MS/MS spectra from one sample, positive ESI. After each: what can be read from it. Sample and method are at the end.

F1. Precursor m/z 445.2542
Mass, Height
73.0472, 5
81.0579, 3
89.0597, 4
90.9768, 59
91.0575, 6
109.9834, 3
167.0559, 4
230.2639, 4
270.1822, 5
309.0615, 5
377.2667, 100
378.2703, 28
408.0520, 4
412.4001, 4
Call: No annotation. Retention 6.1 min.

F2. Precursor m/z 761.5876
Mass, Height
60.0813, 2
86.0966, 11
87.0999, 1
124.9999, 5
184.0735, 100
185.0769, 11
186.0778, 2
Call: Unassigned. Retention 6.6 min.

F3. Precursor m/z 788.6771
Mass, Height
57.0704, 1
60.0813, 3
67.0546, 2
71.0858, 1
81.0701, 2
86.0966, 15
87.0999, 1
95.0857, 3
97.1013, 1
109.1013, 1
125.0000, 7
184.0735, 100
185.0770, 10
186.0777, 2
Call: No confident match or formula. Retention 5.7 min.

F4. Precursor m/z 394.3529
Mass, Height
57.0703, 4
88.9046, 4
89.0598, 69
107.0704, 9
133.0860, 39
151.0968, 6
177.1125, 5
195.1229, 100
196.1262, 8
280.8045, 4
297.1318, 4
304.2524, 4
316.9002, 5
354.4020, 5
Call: Likely formula C21H44O5 ([M+NH4]+, ion C21H48NO5+). (p = 0.97). Retention 6.6 min.
Peak assignments: m/z 107.0704 C4H11O3+; m/z 151.0968 C6H15O4+; m/z 195.1229 C8H19O5+
Possible structures for C21H44O5 [M+NH4]+ (probability): 0.13 2-[2-[2-(2-tridecoxyethoxy)ethoxy]ethoxy]ethanol, CCCCCCCCCCCCCOCCOCCOCCOCCO; 0.06 2-[2-[2-(2-tridecan-7-yloxyethoxy)ethoxy]ethoxy]ethanol, CCCCCCC(CCCCCC)OCCOCCOCCOCCO; 0.04 CCCCCCCCCCCC(C)OCCOCCOCCOCCO (in silico); 0.77 none of these

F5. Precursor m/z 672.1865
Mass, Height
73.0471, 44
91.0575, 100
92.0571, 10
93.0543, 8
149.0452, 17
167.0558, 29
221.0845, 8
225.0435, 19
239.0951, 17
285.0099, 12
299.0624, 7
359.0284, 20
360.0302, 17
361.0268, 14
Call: No annotation. Retention 6.6 min.

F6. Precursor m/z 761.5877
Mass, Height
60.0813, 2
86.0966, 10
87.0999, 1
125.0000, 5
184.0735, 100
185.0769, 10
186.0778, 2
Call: No confident match or formula. Retention 6.2 min.

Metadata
Organism: Homo sapiens
Instrument: Q Exactive
Study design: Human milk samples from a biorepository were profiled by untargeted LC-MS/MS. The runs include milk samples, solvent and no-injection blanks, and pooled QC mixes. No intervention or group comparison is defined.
Sample metadata: material: human milk
